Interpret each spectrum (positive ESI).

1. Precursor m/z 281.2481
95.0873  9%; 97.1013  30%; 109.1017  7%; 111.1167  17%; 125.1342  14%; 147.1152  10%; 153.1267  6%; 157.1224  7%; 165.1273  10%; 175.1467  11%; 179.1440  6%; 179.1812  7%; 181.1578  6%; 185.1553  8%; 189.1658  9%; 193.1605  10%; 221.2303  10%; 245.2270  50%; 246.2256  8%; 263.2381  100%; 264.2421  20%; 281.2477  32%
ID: C18H33O2+; most likely C18H32O2 as [M+H]+. No structure assigned. Estimated probability 0.98. Elutes at 7.5 min.
Peak assignments: 97.1013: C7H13+; 109.1017: C8H13+; 111.1167: C8H15+; 153.1267: C10H17O+; 157.1224: C9H17O2+; 165.1273: C11H17O+; 179.1440: C12H19O+; 181.1578: C12H21O+; 245.2270: C18H29+ (2 H2O lost); 263.2381: C18H31O+ (H2O lost); 281.2477: C18H33O2+ (precursor)

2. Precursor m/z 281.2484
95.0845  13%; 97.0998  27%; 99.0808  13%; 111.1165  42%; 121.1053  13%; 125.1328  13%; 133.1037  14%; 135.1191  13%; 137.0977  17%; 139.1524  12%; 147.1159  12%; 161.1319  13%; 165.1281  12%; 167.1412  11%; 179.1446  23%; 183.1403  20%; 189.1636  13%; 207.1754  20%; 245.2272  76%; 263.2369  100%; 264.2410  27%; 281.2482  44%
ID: C18H33O2+; most likely C18H32O2 as [M+H]+. No structure assigned. Estimated probability 0.97. Elutes at 7.4 min.
Peak assignments: 95.0845: C7H11+; 97.0998: C7H13+; 99.0808: C6H11O+; 111.1165: C8H15+; 125.1328: C9H17+; 147.1159: C11H15+; 165.1281: C11H17O+; 207.1754: C14H23O+ (C4H10O lost); 245.2272: C18H29+ (2 H2O lost); 263.2369: C18H31O+ (H2O lost); 281.2482: C18H33O2+ (precursor)

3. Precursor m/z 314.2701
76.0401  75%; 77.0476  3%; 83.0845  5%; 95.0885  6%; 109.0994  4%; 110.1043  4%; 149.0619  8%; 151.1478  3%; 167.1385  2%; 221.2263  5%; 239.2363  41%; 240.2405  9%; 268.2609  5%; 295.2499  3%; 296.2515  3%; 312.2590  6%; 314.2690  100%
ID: [M+H]+ of C18H35NO3. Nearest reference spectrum N-palmitoylglycine, CCCCCCCCCCCCCCCC(=O)NCC(=O)O; the fit is partial, so an isomer is as likely. Chain, branch and double-bond positions are not determined. (Carboxylic acids and derivatives). Elutes at 6.8 min.
Peak assignments: 76.0401: C2H6NO2+; 83.0845: C6H11+; 151.1478: C11H19+; 221.2263: C16H29+ (C2H7NO3 lost); 239.2363: C16H31O+ (C2H5NO2 lost); 268.2609: C17H34NO+ (CH2O2 lost); 314.2690: C18H36NO3+ (precursor)

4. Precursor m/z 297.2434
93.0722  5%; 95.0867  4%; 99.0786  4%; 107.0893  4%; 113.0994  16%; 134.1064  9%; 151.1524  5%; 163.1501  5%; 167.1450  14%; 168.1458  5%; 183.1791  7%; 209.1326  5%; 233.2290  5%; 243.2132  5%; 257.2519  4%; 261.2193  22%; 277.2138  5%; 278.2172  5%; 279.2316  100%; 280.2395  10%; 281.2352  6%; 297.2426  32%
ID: C18H33O3+; most likely C18H32O3 as [M+H]+. No structure assigned. Estimated probability 0.90. Elutes at 6.3 min.
Peak assignments: 95.0867: C7H11+; 261.2193: C18H29O+ (2 H2O lost); 279.2316: C18H31O2+ (H2O lost); 297.2426: C18H33O3+ (precursor)

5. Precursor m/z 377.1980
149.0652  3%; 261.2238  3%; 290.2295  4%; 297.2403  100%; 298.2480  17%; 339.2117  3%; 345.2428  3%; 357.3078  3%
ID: C16H34NaO6S+; most likely C16H34O6S as [M+Na]+. No structure assigned. Estimated probability 0.94. Elutes at 5.9 min.
Structure candidates for C16H34O6S [M+Na]+, most likely first: 2-(2-dodecoxyethoxy)ethyl hydrogen sulfate, CCCCCCCCCCCCOCCOCCOS(=O)(=O)O 0.46; none of these 0.54
Peak assignments: 297.2403: C16H34NaO3+ (SO3 lost)

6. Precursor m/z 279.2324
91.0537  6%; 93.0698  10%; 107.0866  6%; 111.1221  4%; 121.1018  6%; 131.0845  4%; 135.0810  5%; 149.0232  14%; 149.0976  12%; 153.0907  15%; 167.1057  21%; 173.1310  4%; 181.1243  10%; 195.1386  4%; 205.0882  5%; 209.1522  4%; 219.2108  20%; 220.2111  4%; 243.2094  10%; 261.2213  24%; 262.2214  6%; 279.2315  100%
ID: Ion formula C18H31O2+; adduct and structure open. Estimated probability 1.00. Elutes at 6.4 min.
Peak assignments: 91.0537: C7H7+; 93.0698: C7H9+; 107.0866: C8H11+; 121.1018: C9H13+; 131.0845: C10H11+; 135.0810: C9H11O+; 153.0907: C9H13O2+; 167.1057: C10H15O2+; 195.1386: C12H19O2+ (C6H12 lost); 209.1522: C13H21O2+ (C5H10 lost); 219.2108: C16H27+ (C2H4O2 lost); 243.2094: C18H27+ (2 H2O lost); 261.2213: C18H29O+ (H2O lost); 279.2315: C18H31O2+ (precursor)

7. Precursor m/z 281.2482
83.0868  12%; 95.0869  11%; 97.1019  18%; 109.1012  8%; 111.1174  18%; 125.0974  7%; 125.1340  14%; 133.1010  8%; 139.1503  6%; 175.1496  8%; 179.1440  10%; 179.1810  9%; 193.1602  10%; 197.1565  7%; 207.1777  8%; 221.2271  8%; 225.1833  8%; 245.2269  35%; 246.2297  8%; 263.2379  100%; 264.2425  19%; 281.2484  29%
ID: Ion formula C18H33O2+; adduct and structure open. Estimated probability 1.00. Elutes at 7.5 min.
Peak assignments: 97.1019: C7H13+; 109.1012: C8H13+; 111.1174: C8H15+; 133.1010: C10H13+; 179.1440: C12H19O+; 221.2271: C16H29+ (C2H4O2 lost); 225.1833: C14H25O2+ (C4H8 lost); 245.2269: C18H29+ (2 H2O lost); 263.2379: C18H31O+ (H2O lost); 281.2484: C18H33O2+ (precursor)

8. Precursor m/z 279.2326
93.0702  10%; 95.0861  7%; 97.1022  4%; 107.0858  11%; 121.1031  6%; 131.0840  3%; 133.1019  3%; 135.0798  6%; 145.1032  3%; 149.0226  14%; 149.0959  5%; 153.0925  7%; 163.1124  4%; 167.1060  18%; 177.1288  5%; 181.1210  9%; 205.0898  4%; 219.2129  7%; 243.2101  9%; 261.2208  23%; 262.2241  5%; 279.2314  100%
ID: Ion formula C18H31O2+; adduct and structure open. Likely class: Fatty Acyls. Estimated probability 1.00. Elutes at 6.3 min.
Peak assignments: 93.0702: C7H9+; 95.0861: C7H11+; 97.1022: C7H13+; 107.0858: C8H11+; 131.0840: C10H11+; 133.1019: C10H13+; 135.0798: C9H11O+; 149.0959: C10H13O+; 163.1124: C11H15O+; 167.1060: C10H15O2+; 181.1210: C11H17O2+ (C7H14 lost); 243.2101: C18H27+ (2 H2O lost); 261.2208: C18H29O+ (H2O lost); 279.2314: C18H31O2+ (precursor)

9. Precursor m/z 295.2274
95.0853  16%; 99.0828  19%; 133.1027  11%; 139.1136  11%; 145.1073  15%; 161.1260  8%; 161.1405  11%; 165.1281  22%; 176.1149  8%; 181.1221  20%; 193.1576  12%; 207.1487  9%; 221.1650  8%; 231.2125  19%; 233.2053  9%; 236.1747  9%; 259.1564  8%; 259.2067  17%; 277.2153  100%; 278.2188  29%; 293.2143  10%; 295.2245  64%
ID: Ion formula C18H31O3+; adduct and structure open. Estimated probability 0.97. Elutes at 6.1 min.
Peak assignments: 95.0853: C7H11+; 165.1281: C11H17O+; 181.1221: C11H17O2+; 193.1576: C13H21O+; 259.2067: C18H27O+ (2 H2O lost); 277.2153: C18H29O2+ (H2O lost); 295.2245: C18H31O3+ (precursor)

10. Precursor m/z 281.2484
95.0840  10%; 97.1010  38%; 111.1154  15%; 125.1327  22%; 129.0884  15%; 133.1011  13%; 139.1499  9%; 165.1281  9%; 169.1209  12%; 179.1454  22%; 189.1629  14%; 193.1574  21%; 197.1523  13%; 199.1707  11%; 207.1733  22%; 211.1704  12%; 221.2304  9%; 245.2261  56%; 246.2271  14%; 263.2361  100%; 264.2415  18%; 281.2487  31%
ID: Ion formula C18H33O2+; adduct and structure open. Estimated probability 1.00. Elutes at 7.4 min.
Peak assignments: 97.1010: C7H13+; 111.1154: C8H15+; 125.1327: C9H17+; 133.1011: C10H13+; 165.1281: C11H17O+; 169.1209: C10H17O2+; 193.1574: C13H21O+ (C5H12O lost); 197.1523: C12H21O2+ (C6H12 lost); 207.1733: C14H23O+ (C4H10O lost); 211.1704: C13H23O2+ (C5H10 lost); 245.2261: C18H29+ (2 H2O lost); 263.2361: C18H31O+ (H2O lost); 281.2487: C18H33O2+ (precursor)

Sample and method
Species: Homo sapiens
Instrument: maXis
Preparation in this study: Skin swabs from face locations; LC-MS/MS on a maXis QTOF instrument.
Treatment: no cleanser (washout, water only)
Material: facial skin swab
Time: end of washout, week 4
Title: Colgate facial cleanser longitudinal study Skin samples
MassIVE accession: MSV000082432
